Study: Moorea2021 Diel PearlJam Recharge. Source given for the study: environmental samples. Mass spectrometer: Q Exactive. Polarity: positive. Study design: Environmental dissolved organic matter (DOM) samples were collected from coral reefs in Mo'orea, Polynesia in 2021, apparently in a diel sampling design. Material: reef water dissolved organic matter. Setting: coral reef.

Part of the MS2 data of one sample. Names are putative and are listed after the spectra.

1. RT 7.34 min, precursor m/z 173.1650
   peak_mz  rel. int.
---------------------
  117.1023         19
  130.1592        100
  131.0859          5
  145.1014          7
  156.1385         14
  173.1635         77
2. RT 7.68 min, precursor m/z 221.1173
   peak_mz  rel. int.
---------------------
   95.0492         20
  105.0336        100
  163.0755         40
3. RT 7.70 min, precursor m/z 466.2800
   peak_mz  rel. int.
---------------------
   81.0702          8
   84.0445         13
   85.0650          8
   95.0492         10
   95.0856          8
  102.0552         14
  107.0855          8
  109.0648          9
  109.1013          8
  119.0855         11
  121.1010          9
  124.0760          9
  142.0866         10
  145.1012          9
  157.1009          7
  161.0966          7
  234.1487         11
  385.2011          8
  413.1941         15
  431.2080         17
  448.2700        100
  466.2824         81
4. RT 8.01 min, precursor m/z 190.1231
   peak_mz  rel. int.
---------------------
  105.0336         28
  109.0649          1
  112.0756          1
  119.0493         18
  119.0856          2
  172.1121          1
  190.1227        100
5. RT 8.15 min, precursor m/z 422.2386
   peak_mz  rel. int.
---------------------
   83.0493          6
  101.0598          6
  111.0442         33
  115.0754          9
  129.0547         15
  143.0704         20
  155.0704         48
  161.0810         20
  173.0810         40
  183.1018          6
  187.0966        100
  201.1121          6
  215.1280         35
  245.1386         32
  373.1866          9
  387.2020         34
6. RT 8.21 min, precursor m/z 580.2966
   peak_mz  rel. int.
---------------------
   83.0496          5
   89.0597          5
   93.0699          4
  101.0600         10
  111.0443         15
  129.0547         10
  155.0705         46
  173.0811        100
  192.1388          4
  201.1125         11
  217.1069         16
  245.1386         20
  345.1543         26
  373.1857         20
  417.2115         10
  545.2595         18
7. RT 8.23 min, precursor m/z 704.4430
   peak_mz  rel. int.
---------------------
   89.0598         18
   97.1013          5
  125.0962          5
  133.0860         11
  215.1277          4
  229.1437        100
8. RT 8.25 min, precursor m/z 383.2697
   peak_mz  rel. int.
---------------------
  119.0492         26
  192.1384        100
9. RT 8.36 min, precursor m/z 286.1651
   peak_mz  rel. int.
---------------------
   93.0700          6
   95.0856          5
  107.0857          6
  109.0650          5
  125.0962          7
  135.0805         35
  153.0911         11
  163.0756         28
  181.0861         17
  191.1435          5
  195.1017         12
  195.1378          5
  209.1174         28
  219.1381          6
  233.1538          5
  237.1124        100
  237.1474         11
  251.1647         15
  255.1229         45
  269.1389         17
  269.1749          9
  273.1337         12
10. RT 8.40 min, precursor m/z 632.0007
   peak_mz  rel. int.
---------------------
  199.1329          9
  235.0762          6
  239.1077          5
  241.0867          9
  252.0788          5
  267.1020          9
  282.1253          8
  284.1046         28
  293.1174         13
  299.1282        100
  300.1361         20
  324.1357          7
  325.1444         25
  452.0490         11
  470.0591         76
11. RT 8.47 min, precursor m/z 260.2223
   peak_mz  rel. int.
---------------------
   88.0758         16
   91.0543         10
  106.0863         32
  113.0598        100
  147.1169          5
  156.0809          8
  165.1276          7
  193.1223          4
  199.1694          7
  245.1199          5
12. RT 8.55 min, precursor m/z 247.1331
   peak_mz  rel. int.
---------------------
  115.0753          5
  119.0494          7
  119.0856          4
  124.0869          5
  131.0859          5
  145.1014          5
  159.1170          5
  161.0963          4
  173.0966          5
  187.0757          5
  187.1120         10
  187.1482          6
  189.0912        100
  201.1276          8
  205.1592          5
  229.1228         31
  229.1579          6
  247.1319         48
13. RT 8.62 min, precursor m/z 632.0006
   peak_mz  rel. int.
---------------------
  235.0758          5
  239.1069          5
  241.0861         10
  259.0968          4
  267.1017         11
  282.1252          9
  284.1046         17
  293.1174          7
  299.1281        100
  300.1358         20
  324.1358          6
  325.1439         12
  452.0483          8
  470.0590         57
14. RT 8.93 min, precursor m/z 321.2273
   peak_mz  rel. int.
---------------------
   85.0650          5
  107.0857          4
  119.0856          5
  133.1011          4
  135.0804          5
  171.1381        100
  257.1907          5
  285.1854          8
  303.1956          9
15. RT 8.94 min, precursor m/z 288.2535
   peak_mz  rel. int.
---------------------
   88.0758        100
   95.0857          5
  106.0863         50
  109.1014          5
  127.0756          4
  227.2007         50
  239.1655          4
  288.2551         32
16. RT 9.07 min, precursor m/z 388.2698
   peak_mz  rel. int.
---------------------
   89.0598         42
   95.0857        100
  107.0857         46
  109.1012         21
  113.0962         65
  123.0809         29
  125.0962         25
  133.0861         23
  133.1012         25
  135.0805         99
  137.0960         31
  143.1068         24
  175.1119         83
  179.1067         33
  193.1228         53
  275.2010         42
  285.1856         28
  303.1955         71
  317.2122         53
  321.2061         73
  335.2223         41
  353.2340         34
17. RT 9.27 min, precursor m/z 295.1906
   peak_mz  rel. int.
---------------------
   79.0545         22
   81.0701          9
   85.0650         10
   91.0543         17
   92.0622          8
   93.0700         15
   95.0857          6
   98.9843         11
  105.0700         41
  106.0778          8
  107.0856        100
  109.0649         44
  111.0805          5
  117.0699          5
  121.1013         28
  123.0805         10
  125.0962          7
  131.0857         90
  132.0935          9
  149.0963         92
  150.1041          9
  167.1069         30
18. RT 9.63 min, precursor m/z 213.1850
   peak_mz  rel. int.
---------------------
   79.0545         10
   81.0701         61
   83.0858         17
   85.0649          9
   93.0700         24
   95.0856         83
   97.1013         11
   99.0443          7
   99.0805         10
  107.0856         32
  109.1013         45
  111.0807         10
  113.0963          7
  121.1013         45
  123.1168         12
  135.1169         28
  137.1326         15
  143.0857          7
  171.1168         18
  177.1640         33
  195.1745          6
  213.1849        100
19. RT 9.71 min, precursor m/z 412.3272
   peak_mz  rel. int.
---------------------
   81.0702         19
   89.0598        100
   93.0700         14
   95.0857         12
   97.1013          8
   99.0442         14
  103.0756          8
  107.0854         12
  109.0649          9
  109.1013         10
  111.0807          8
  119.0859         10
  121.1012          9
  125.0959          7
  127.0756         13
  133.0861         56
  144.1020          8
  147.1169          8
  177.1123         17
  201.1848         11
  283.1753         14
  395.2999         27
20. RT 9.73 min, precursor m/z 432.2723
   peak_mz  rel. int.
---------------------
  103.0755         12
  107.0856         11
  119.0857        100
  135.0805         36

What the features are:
1 (173.1650): No confident match or formula.
2 (221.1173): The ion is C13H17O3+. (p = 1.00).
Annotated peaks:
95.0492 = C6H7O+
105.0336 = C7H5O+
163.0755 = C10H11O2+ loss of C3H6O
3 (466.2800): Best ion formula, uncertain: C25H40NO7+. (p = 0.88).
Annotated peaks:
81.0702 = C6H9+
84.0445 = C4H6NO+
85.0650 = C5H9O+
95.0492 = C6H7O+
95.0856 = C7H11+
102.0552 = C4H8NO2+
107.0855 = C8H11+
109.0648 = C7H9O+
109.1013 = C8H13+
119.0855 = C9H11+
121.1010 = C9H13+
124.0760 = C7H10NO+
142.0866 = C7H12NO2+
145.1012 = C11H13+
157.1009 = C12H13+
161.0966 = C11H13O+
234.1487 = C14H20NO2+
385.2011 = C23H29O5+ loss of C2H11NO2
448.2700 = C25H38NO6+ loss of H2O
466.2824 = C25H40NO7+ precursor
4 (190.1231): The ion is C12H16NO+.
Annotated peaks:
105.0336 = C7H5O+ loss of C5H11N
109.0649 = C7H9O+ loss of C5H7N
112.0756 = C6H10NO+ loss of C6H6
119.0493 = C8H7O+ loss of C4H9N
119.0856 = C9H11+ loss of C3H5NO
172.1121 = C12H14N+ loss of H2O
190.1227 = C12H16NO+ precursor
5 (422.2386): C19H36NO9+; most likely C19H32O9 as [M+NH4]+. No structure assigned. (p = 0.99).
Annotated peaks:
83.0493 = C5H7O+
101.0598 = C5H9O2+
111.0442 = C6H7O2+
115.0754 = C6H11O2+
129.0547 = C6H9O3+
143.0704 = C7H11O3+
155.0704 = C8H11O3+
161.0810 = C7H13O4+
173.0810 = C8H13O4+
183.1018 = C10H15O3+
187.0966 = C9H15O4+
201.1121 = C10H17O4+
215.1280 = C11H19O4+
245.1386 = C12H21O5+
373.1866 = C18H29O8+ loss of CH7NO
387.2020 = C19H31O8+ loss of H2O + NH3
6 (580.2966): C26H46NO13+; most likely C26H42O13 as [M+NH4]+. No structure assigned. Class: Carboxylic acids and derivatives.
Annotated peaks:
83.0496 = C5H7O+
89.0597 = C4H9O2+
93.0699 = C7H9+
101.0600 = C5H9O2+
111.0443 = C6H7O2+
129.0547 = C6H9O3+
155.0705 = C8H11O3+
173.0811 = C8H13O4+
192.1388 = C12H18NO+
201.1125 = C10H17O4+
217.1069 = C10H17O5+
245.1386 = C12H21O5+
345.1543 = C16H25O8+
373.1857 = C18H29O8+
417.2115 = C20H33O9+
545.2595 = C26H41O12+ loss of H2O + NH3
7 (704.4430): C32H66NO15+; most likely C32H62O15 as [M+NH4]+. No structure assigned. Class: Fatty Acyls.
Chance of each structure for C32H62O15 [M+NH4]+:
0.16 COC(=O)CCCCCCCC(=O)OCCOCCOCCOCCOCCOCCOCCOCCOCCOCCOCCO (in silico)
0.84 something else
Annotated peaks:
89.0598 = C4H9O2+
97.1013 = C7H13+
125.0962 = C8H13O+
133.0860 = C6H13O3+
215.1277 = C11H19O4+
229.1437 = C12H21O4+
8 (383.2697): The ion is C24H35N2O2+. (p = 0.97).
Annotated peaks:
119.0492 = C8H7O+
192.1384 = C12H18NO+
9 (286.1651): C14H24NO5+; most likely C14H20O5 as [M+NH4]+. No structure assigned. (p = 0.98).
Annotated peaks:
93.0700 = C7H9+
95.0856 = C7H11+
107.0857 = C8H11+
109.0650 = C7H9O+
125.0962 = C8H13O+
135.0805 = C9H11O+
153.0911 = C9H13O2+
181.0861 = C10H13O3+
191.1435 = C13H19O+ loss of CH5NO4
195.1017 = C11H15O3+ loss of C3H9NO2
195.1378 = C12H19O2+ loss of C2H5NO3
209.1174 = C12H17O3+ loss of C2H7NO2
237.1124 = C13H17O4+ loss of CH7NO
255.1229 = C13H19O5+ loss of CH5N
269.1389 = C14H21O5+ loss of NH3
10 (632.0007): Unknown.
11 (260.2223): The ion is C14H30NO3+. Class: Fatty Acyls. (p = 1.00).
Annotated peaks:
88.0758 = C4H10NO+
91.0543 = C7H7+
106.0863 = C4H12NO2+
113.0598 = C6H9O2+
147.1169 = C11H15+
165.1276 = C11H17O+ loss of C3H13NO2
199.1694 = C12H23O2+ loss of C2H7NO
12 (247.1331): The ion is C15H19O3+.
Annotated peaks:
115.0753 = C6H11O2+
119.0494 = C8H7O+
119.0856 = C9H11+
131.0859 = C10H11+
145.1014 = C11H13+
159.1170 = C12H15+ loss of C3H4O3
161.0963 = C11H13O+ loss of C4H6O2
173.0966 = C12H13O+ loss of C3H6O2
187.0757 = C12H11O2+ loss of C3H8O
187.1120 = C13H15O+ loss of C2H4O2
189.0912 = C12H13O2+ loss of C3H6O
201.1276 = C14H17O+ loss of CH2O2
229.1228 = C15H17O2+ loss of H2O
247.1319 = C15H19O3+ precursor
13 (632.0006): Unassigned.
14 (321.2273): C16H33O6+; most likely C16H32O6 as [M+H]+. No structure assigned. Class: Fatty Acyls.
Chance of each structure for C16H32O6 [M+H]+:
0.11 2-[2-[2-(2-hydroxyethoxy)ethoxy]ethoxy]ethyl octanoate, CCCCCCCC(=O)OCCOCCOCCOCCO
0.89 something else
Annotated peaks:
85.0650 = C5H9O+
107.0857 = C8H11+
119.0856 = C9H11+
133.1011 = C10H13+
135.0804 = C9H11O+
171.1381 = C10H19O2+
15 (288.2535): C16H34NO3+; most likely C16H33NO3 as [M+H]+. No structure assigned.
Chance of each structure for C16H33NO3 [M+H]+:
0.31 Lauryl diethanolamide, CCCCCCCCCCCC(=O)N(CCO)CCO
0.69 something else
Annotated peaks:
88.0758 = C4H10NO+
95.0857 = C7H11+
106.0863 = C4H12NO2+
109.1014 = C8H13+
127.0756 = C7H11O2+
227.2007 = C14H27O2+ loss of C2H7NO
288.2551 = C16H34NO3+ precursor
16 (388.2698): C20H38NO6+; most likely C20H34O6 as [M+NH4]+. No structure assigned.
Annotated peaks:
89.0598 = C4H9O2+
95.0857 = C7H11+
107.0857 = C8H11+
109.1012 = C8H13+
113.0962 = C7H13O+
123.0809 = C8H11O+
125.0962 = C8H13O+
133.0861 = C6H13O3+
133.1012 = C10H13+
135.0805 = C9H11O+
137.0960 = C9H13O+
143.1068 = C8H15O2+
175.1119 = C12H15O+
179.1067 = C11H15O2+
193.1228 = C12H17O2+
275.2010 = C18H27O2+
285.1856 = C19H25O2+
303.1955 = C19H27O3+ loss of CH11NO3
317.2122 = C20H29O3+ loss of H9NO3
321.2061 = C19H29O4+ loss of CH9NO2
335.2223 = C20H31O4+ loss of 2 H2O + NH3
17 (295.1906): The ion is C17H27O4+. (p = 1.00).
Annotated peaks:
79.0545 = C6H7+
81.0701 = C6H9+
85.0650 = C5H9O+
91.0543 = C7H7+
93.0700 = C7H9+
95.0857 = C7H11+
105.0700 = C8H9+
107.0856 = C8H11+
109.0649 = C7H9O+
111.0805 = C7H11O+
117.0699 = C9H9+
121.1013 = C9H13+
123.0805 = C8H11O+
125.0962 = C8H13O+
131.0857 = C10H11+
149.0963 = C10H13O+
167.1069 = C10H15O2+
18 (213.1850): C13H25O2+; most likely C13H24O2 as [M+H]+. No structure assigned. (p = 0.91).
Annotated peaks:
79.0545 = C6H7+
81.0701 = C6H9+
83.0858 = C6H11+
85.0649 = C5H9O+
93.0700 = C7H9+
95.0856 = C7H11+
97.1013 = C7H13+
99.0443 = C5H7O2+
99.0805 = C6H11O+
107.0856 = C8H11+
109.1013 = C8H13+
111.0807 = C7H11O+
113.0963 = C7H13O+
123.1168 = C9H15+ loss of C4H10O2
135.1169 = C10H15+ loss of C3H10O2
137.1326 = C10H17+ loss of C3H8O2
177.1640 = C13H21+ loss of 2 H2O
195.1745 = C13H23O+ loss of H2O
213.1849 = C13H25O2+ precursor
19 (412.3272): C20H46NO7+; most likely C20H42O7 as [M+NH4]+. No structure assigned. Class: Organooxygen compounds. (p = 0.92).
Chance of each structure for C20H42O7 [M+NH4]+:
0.38 CCCCCCCCOCCOCCOCCOCCOCCOCCO
0.04 CCCCC(CC)COCCOCCOCCOCCOCCOCCO
0.58 something else
Annotated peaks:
81.0702 = C6H9+
89.0598 = C4H9O2+
93.0700 = C7H9+
95.0857 = C7H11+
97.1013 = C7H13+
99.0442 = C5H7O2+
103.0756 = C5H11O2+
107.0854 = C8H11+
109.0649 = C7H9O+
109.1013 = C8H13+
111.0807 = C7H11O+
119.0859 = C9H11+
121.1012 = C9H13+
125.0959 = C8H13O+
127.0756 = C7H11O2+
133.0861 = C6H13O3+
147.1169 = C11H15+
177.1123 = C8H17O4+
201.1848 = C12H25O2+
283.1753 = C12H27O7+
395.2999 = C20H43O7+ loss of NH3
20 (432.2723): The ion is C23H39NNaO5+. Another ion of the same compound would help confirm this. (p = 0.91).
Annotated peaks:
103.0755 = C5H11O2+
107.0856 = C8H11+
119.0857 = C9H11+
135.0805 = C9H11O+
